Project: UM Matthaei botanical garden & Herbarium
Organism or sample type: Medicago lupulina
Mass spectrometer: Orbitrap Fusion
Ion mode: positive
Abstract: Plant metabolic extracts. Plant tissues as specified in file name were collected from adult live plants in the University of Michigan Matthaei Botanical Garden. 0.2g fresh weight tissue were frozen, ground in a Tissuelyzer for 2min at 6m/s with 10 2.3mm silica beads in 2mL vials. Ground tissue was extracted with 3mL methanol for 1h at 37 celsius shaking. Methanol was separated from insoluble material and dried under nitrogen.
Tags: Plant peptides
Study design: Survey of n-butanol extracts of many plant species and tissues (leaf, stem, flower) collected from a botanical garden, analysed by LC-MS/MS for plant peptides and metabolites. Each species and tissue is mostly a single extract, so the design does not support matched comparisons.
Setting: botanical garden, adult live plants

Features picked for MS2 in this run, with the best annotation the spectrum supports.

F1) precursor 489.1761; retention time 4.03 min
137.0597 999 C8H9O2+
161.0597 349 C10H9O2+
297.1122 325 C18H17O4+
277.0858 181 C18H13O3+
147.0440 161 C9H7O2+
309.1116 129 C19H17O4+
163.0752 113
173.0599 99 C11H9O2+
85.0290 82 C4H5O2+
131.0489 72 C9H7O+
279.1014 62 C18H15O3+
185.0596 42 C12H9O2+
Call: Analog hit: Dehydrodiconiferyl alcohol 4-O-beta-D-glucopyranoside | COc1cc(C2Oc3c(OC)cc(C=CCO)cc3C2CO)ccc1OC1OC(CO)C(O)C(O)C1O | [M+H-H2O]+ | delta -14.0157 | -CH2. That gives C25H29O10+. The scaffold is a hypothesis.

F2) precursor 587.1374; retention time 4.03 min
587.1368 999 C26H28NaO14+ (precursor)
569.1271 993 C26H26NaO13+
551.1142 310
497.1050 195 C23H22NaO11+
509.1051 191 C24H22NaO11+
467.0949 164 C22H20NaO10+
479.0968 140
533.1049 139
449.0840 101 C22H18NaO9+
527.1159 91 C24H24NaO12+
437.0857 73
491.0927 40
Call: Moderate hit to Schaftoside, O=c1cc(-c2ccc(O)cc2)oc2c(C3OCC(O)C(O)C3O)c(O)c(C3OC(CO)C(O)C(O)C3O)c(O)c12; C26H28O14 as [M+Na]+. The formula is firmer than the structure. The isomer Isoschaftoside (O=c1cc(-c2ccc(O)cc2)oc2c(C3OC(CO)C(O)C(O)C3O)c(O)c(C3OCC(O)C(O)C3O)c(O)c12) fits about as well.

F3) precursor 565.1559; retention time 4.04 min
427.1023 999 C22H19O9+
409.0916 980
379.0811 627
511.1235 508 C26H23O11+
391.0807 501
481.1126 404 C25H21O10+
325.0706 334 C18H13O6+
529.1342 295 C26H25O12+
349.0710 240
433.0909 218 C24H17O8+
499.1236 210 C25H23O11+
493.1122 210 C26H21O10+
397.0924 181 C21H17O8+
337.0706 180 C19H13O6+
Call: Putatively Isoschaftoside (C26H28O14, [M+H]+): OC1C(c2c(O)c(C3OC(CO)C(O)C(O)C3O)c3oc(-c4ccc(O)cc4)cc(=O)c3c2O)OCC(O)C1O Could also be Schaftoside (O=c1cc(-c2ccc(O)cc2)oc2c(C3OCC(O)C(O)C3O)c(O)c(C3OC(CO)C(O)C(O)C3O)c(O)c12).

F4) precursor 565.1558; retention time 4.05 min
427.1024 999 C22H19O9+
409.0915 995
511.1237 576 C26H23O11+
391.0811 557
379.0808 534
481.1131 341 C25H21O10+
529.1341 303 C26H25O12+
325.0707 297 C18H13O6+
499.1246 203 C25H23O11+
433.0902 186
349.0703 181
493.1143 178 C26H21O10+
337.0707 161 C19H13O6+
307.0599 147 C18H11O5+
Call: Putatively Isoschaftoside (C26H28O14, [M+H]+): O=c1cc(-c2ccc(O)cc2)oc2c(C3OC(CO)C(O)C(O)C3O)c(O)c(C3OCC(O)C(O)C3O)c(O)c12 Alternative with the same formula: Schaftoside (O=c1cc(-c2ccc(O)cc2)oc2c(C3OCC(O)C(O)C3O)c(O)c(C3OC(CO)C(O)C(O)C3O)c(O)c12).

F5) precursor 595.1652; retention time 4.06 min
439.1025 999
457.1127 966 C23H21O10+
287.0555 567 C15H11O6+
409.0939 535
433.1107 485
541.1337 422 C27H25O12+
421.0927 410
355.0804 401 C19H15O7+
379.0803 365
271.0966 316
415.1014 313
511.1235 299 C26H23O11+
397.0935 253
337.0713 250 C19H13O6+
Call: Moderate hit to Vicenin 2, O=c1cc(-c2ccc(O)cc2)oc2c(C3OC(CO)C(O)C(O)C3O)c(O)c(C3OC(CO)C(O)C(O)C3O)c(O)c12; C27H30O15 as [M+H]+. The formula is firmer than the structure.

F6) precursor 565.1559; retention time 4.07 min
409.0918 999
427.1017 966 C22H19O9+
511.1235 597 C26H23O11+
379.0815 522
481.1127 471 C25H21O10+
391.0819 463
325.0707 313 C18H13O6+
529.1342 271 C26H25O12+
349.0695 215
499.1247 203 C25H23O11+
547.1403 182
493.1109 179
433.0913 178 C24H17O8+
337.0692 172
Call: [M+H]+, C26H28O14, O=c1cc(-c2ccc(O)cc2)oc2c(C3OC(CO)C(O)C(O)C3O)c(O)c(C3OCC(O)C(O)C3O)c(O)c12, Isoschaftoside [level 2] Could also be Schaftoside (O=c1cc(-c2ccc(O)cc2)oc2c(C3OCC(O)C(O)C3O)c(O)c(C3OC(CO)C(O)C(O)C3O)c(O)c12).

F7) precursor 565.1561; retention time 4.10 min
379.0809 999
397.0916 731 C21H17O8+
409.0923 603
427.1024 551 C22H19O9+
511.1236 505 C26H23O11+
325.0707 451 C18H13O6+
451.1020 380 C24H19O9+
529.1338 376 C26H25O12+
493.1121 375 C26H21O10+
469.1140 354 C24H21O10+
481.1121 333 C25H21O10+
391.0801 329
337.0698 318 C19H13O6+
349.0710 301
Call: Putatively Isoschaftoside (C26H28O14, [M+H]+): O=c1cc(-c2ccc(O)cc2)oc2c(C3OC(CO)C(O)C(O)C3O)c(O)c(C3OCC(O)C(O)C3O)c(O)c12 Ambiguous: Schaftoside (O=c1cc(-c2ccc(O)cc2)oc2c(C3OCC(O)C(O)C3O)c(O)c(C3OC(CO)C(O)C(O)C3O)c(O)c12) fits too.

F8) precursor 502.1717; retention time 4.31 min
484.1604 999 C25H26NO9+
466.1496 339 C25H24NO8+
502.1704 320 C25H28NO10+ (precursor)
449.1232 211 C25H21O8+
382.1281 195 C21H20NO6+
467.1336 184 C25H23O9+
352.1183 155 C20H18NO5+
406.1287 152 C23H20NO6+
448.1380 123 C25H22NO7+
335.0928 122 C20H15O5+
431.1111 95 C25H19O7+
389.1010 88 C23H17O6+
365.1029 73 C21H17O6+
436.1391 69 C24H22NO7+
Call: Tentative composition C25H28NO10+.

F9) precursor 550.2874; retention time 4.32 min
209.1535 999 C13H21O2+
173.1323 296 C13H17+
145.0495 282 C6H9O4+
127.0389 261 C6H7O3+
163.0599 254 C6H11O5+
191.1432 245 C13H19O+
103.0394 197 C4H7O3+
175.1482 172 C13H19+
133.1013 155 C10H13+
85.0290 153 C4H5O2+
167.1434 138 C11H19O+
109.1015 129 C8H13+
151.1116 117 C10H15O+
227.1641 100 C13H23O3+
Call: Likely formula C25H40O12 ([M+NH4]+, ion C25H44NO12+).

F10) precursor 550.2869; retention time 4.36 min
209.1536 999 C13H21O2+
145.0498 374 C6H9O4+
173.1323 358 C13H17+
127.0390 319 C6H7O3+
175.1483 266 C13H19+
163.0601 265 C6H11O5+
133.1010 211 C10H13+
191.1430 209 C13H19O+
85.0290 200 C4H5O2+
167.1431 167 C11H19O+
103.0394 164 C4H7O3+
227.1641 138 C13H23O3+
151.1121 92 C10H15O+
121.1015 81 C9H13+
Call: Likely formula C25H40O12 ([M+NH4]+, ion C25H44NO12+).

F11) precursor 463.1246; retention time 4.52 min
313.0704 999 C17H13O6+
343.0811 965 C18H15O7+
367.0811 747 C20H15O7+
409.0916 446 C22H17O8+
301.0703 415 C16H13O6+
427.1010 375 C22H19O9+
397.0920 274 C21H17O8+
445.1104 205
391.0777 140
287.0548 119 C15H11O6+
353.1016 96 C20H17O6+
463.1252 81 C22H23O11+ (precursor)
379.0801 81 C21H15O7+
381.0970 71 C21H17O7+
Call: The ion is C22H23O11+.

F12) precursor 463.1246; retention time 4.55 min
313.0705 999 C17H13O6+
343.0810 870 C18H15O7+
367.0809 670 C20H15O7+
427.1025 396 C22H19O9+
409.0914 390 C22H17O8+
397.0917 330 C21H17O8+
445.1123 196 C22H21O10+
287.0554 153 C15H11O6+
301.0711 151 C16H13O6+
353.1016 124 C20H17O6+
391.0811 119 C22H15O7+
379.0826 112 C21H15O7+
463.1240 60 C22H23O11+ (precursor)
325.0714 51 C18H13O6+
Call: The ion is C22H23O11+. Likely class: Flavonoids.

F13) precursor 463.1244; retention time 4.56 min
301.0705 999 C16H13O6+
313.0704 482 C17H13O6+
287.0545 461 C15H11O6+
343.0811 446 C18H15O7+
367.0814 339 C20H15O7+
427.1009 240 C22H19O9+
397.0909 200 C21H17O8+
409.0923 184 C22H17O8+
445.1141 121 C22H21O10+
391.0807 94 C22H15O7+
325.0706 61 C18H13O6+
353.1015 60 C20H17O6+
301.0361 55 C15H9O7+
463.1258 54 C22H23O11+ (precursor)
Call: The ion is C22H23O11+.

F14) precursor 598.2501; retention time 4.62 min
107.0494 999 C7H7O+
257.1168 843 C16H17O3+
151.0753 263 C9H11O2+
85.0289 195 C4H5O2+
137.0596 194 C8H9O2+
145.0495 188 C6H9O4+
133.0648 156 C9H9O+
127.0389 89 C6H7O3+
97.0287 58 C5H5O2+
163.0602 42 C6H11O5+
Call: Likely formula C28H36O13 ([M+NH4]+, ion C28H40NO13+).

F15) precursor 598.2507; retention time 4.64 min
137.0596 999 C8H9O2+
133.0648 726 C9H9O+
257.1170 654 C16H17O3+
107.0495 427 C7H7O+
85.0290 318 C4H5O2+
145.0496 257 C6H9O4+
151.0752 142 C9H11O2+
127.0388 107 C6H7O3+
208.9168 64
184.0733 61
163.0605 61 C6H11O5+
540.1534 59
124.0163 58
124.8577 55
Call: Likely formula C28H36O13 ([M+NH4]+, ion C28H40NO13+).

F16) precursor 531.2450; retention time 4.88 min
207.1379 999 C13H19O2+
151.0753 516 C9H11O2+
127.0391 410 C6H7O3+
145.0495 340 C6H9O4+
531.2411 295 C25H39O12+ (precursor)
85.0289 199 C4H5O2+
163.1116 172 C11H15O+
103.0393 165 C4H7O3+
97.0288 147 C5H5O2+
189.1277 124 C13H17O+
163.0603 115 C6H11O5+
209.1534 104 C13H21O2+
123.0805 93 C8H11O+
225.1485 85 C13H21O3+
Call: The ion is C25H39O12+.

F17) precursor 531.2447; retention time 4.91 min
207.1381 999 C13H19O2+
151.0754 551 C9H11O2+
531.2437 387 C25H39O12+ (precursor)
145.0497 372 C6H9O4+
127.0389 370 C6H7O3+
85.0289 210 C4H5O2+
103.0393 177 C4H7O3+
163.1124 144 C11H15O+
189.1274 137 C13H17O+
97.0288 115 C5H5O2+
209.1536 109 C13H21O2+
163.0599 105 C6H11O5+
123.0805 105 C8H11O+
225.1478 101 C13H21O3+
Call: The ion is C25H39O12+.

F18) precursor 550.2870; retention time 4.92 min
209.1536 999 C13H21O2+
145.0495 176 C6H9O4+
167.1431 147 C11H19O+
127.0391 133 C6H7O3+
163.0597 132 C6H11O5+
151.1117 105 C10H15O+
103.0393 63 C4H7O3+
85.0290 63 C4H5O2+
Call: Likely formula C25H40O12 ([M+NH4]+, ion C25H44NO12+).

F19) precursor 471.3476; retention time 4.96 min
453.3362 999 C30H45O3+
109.1015 484 C8H13+
471.3480 466 C30H47O4+ (precursor)
201.1636 450 C15H21+
203.1793 415 C15H23+
95.0859 402 C7H11+
177.1637 384 C13H21+
149.1326 383 C11H17+
233.1534 380 C15H21O2+
441.3361 336 C29H45O3+
189.1638 333 C14H21+
247.1692 332 C16H23O2+
175.1483 270 C13H19+
207.1743 269 C14H23O+
Call: The ion is C30H47O4+.

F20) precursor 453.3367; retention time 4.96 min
453.3362 999 C30H45O3+ (precursor)
203.1793 223 C15H23+
435.3257 204 C30H43O2+
109.1015 176 C8H13+
201.1636 170 C15H21+
407.3312 163 C29H43O+
189.1636 155 C14H21+
233.1536 125 C15H21O2+
95.0859 121 C7H11+
187.1480 103 C14H19+
215.1795 102 C16H23+
147.1167 91 C11H15+
247.1691 88 C16H23O2+
149.1324 84 C11H17+
Call: The ion is C30H45O3+. Likely class: Prenol lipids.

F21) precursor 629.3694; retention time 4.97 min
453.3365 999 C30H45O3+
203.1797 709 C15H23+
109.1015 612 C8H13+
189.1639 591 C14H21+
435.3261 579 C30H43O2+
95.0859 426 C7H11+
201.1638 400 C15H21+
149.1328 346 C11H17+
161.1320 312 C12H17+
215.1795 299 C16H23+
217.1952 277 C16H25+
135.1171 276 C10H15+
233.1539 266 C15H21O2+
177.1637 232 C13H21+
Call: The ion is C36H53O9+.

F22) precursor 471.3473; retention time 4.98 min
453.3364 999 C30H45O3+
471.3468 563 C30H47O4+ (precursor)
233.1539 480 C15H21O2+
203.1797 466 C15H23+
201.1638 447 C15H21+
149.1325 396 C11H17+
95.0860 396 C7H11+
109.1015 386 C8H13+
441.3363 367 C29H45O3+
177.1639 341 C13H21+
187.1476 300 C14H19+
247.1699 296 C16H23O2+
207.1743 281 C14H23O+
189.1638 270 C14H21+
Call: The ion is C30H47O4+.

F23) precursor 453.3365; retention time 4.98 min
453.3374 999 C30H45O3+ (precursor)
435.3259 217 C30H43O2+
203.1793 172 C15H23+
109.1015 172 C8H13+
407.3299 161 C29H43O+
201.1637 161 C15H21+
233.1531 141 C15H21O2+
189.1636 134 C14H21+
95.0859 112 C7H11+
187.1484 107 C14H19+
173.1324 104 C13H17+
215.1794 97 C16H23+
161.1323 91 C12H17+
217.1961 80
Call: Level 3: related to the [M+H]+ ion of 3-Hydroxy-11-ursen-28,13-olide, CC1CCC23CCC4(C)C5(C)CCC6C(C)(C)C(O)CCC6(C)C5C=CC4(OC2=O)C3C1C, with -H2 (-2.0157 Da). That gives C30H44O3 ([M+H]+). The scaffold is a hypothesis. Co-elutes with F19, which gives this ion as a fragment: possibly formed in the source.

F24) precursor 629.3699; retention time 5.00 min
453.3362 999 C30H45O3+
109.1014 700 C8H13+
203.1793 577 C15H23+
189.1637 565 C14H21+
435.3261 531 C30H43O2+
201.1638 451 C15H21+
95.0859 376 C7H11+
217.1949 311 C16H25+
121.1014 294 C9H13+
187.1479 292 C14H19+
161.1323 284 C12H17+
133.1014 265 C10H13+
175.1481 261 C13H19+
149.1325 254 C11H17+
Call: The ion is C36H53O9+.

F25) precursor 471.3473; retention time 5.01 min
453.3361 999 C30H45O3+
471.3473 555 C30H47O4+ (precursor)
201.1638 544 C15H21+
203.1793 493 C15H23+
109.1015 461 C8H13+
233.1534 443 C15H21O2+
149.1325 430 C11H17+
95.0859 417 C7H11+
441.3361 395 C29H45O3+
207.1742 363 C14H23O+
247.1690 361 C16H23O2+
177.1637 347 C13H21+
189.1638 342 C14H21+
175.1479 301 C13H19+
Call: The ion is C30H47O4+.

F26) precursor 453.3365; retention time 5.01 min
453.3361 999 C30H45O3+ (precursor)
203.1793 347 C15H23+
109.1014 322 C8H13+
201.1637 295 C15H21+
189.1637 267 C14H21+
435.3257 254 C30H43O2+
407.3311 246 C29H43O+
95.0859 242 C7H11+
233.1534 220 C15H21O2+
187.1480 213 C14H19+
147.1168 189 C11H15+
173.1324 177 C13H17+
215.1793 165 C16H23+
121.1013 160 C9H13+
Call: The ion is C30H45O3+.

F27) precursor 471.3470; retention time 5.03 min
453.3362 999 C30H45O3+
471.3488 584 C30H47O4+ (precursor)
109.1015 512 C8H13+
201.1638 450 C15H21+
233.1536 442 C15H21O2+
95.0860 429 C7H11+
149.1326 400 C11H17+
177.1638 400 C13H21+
203.1796 394 C15H23+
247.1691 389 C16H23O2+
441.3371 388 C29H45O3+
207.1742 353 C14H23O+
189.1636 342 C14H21+
161.1325 325 C12H17+
Call: The ion is C30H47O4+.

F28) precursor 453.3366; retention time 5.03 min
453.3367 999 C30H45O3+ (precursor)
203.1793 318 C15H23+
95.0860 259 C7H11+
109.1014 251 C8H13+
201.1635 243 C15H21+
189.1637 239 C14H21+
435.3271 235 C30H43O2+
407.3313 227 C29H43O+
187.1479 172 C14H19+
161.1324 160 C12H17+
173.1326 160 C13H17+
233.1533 155 C15H21O2+
121.1012 152 C9H13+
215.1793 152 C16H23+
Call: The ion is C30H45O3+.

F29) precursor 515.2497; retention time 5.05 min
191.1429 999 C13H19O+
133.1012 604 C10H13+
209.1535 505 C13H21O2+
137.0961 280 C9H13O+
127.0391 165 C6H7O3+
145.0494 147 C6H9O4+
163.0601 107 C6H11O5+
85.0289 93 C4H5O2+
149.1326 82 C11H17+
107.0859 81 C8H11+
103.0394 71 C4H7O3+
173.1328 55 C13H17+
165.1277 40 C11H17O+
Call: The ion is C25H39O11+.

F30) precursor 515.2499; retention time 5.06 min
191.1429 999 C13H19O+
133.1012 702 C10H13+
209.1535 677 C13H21O2+
137.0961 294 C9H13O+
127.0391 167 C6H7O3+
145.0494 122 C6H9O4+
103.0393 88 C4H7O3+
149.1324 81 C11H17+
107.0857 80 C8H11+
85.0289 79 C4H5O2+
163.0598 65 C6H11O5+
173.1325 56 C13H17+
135.0807 53 C9H11O+
151.1119 52 C10H15O+
Call: The ion is C25H39O11+.
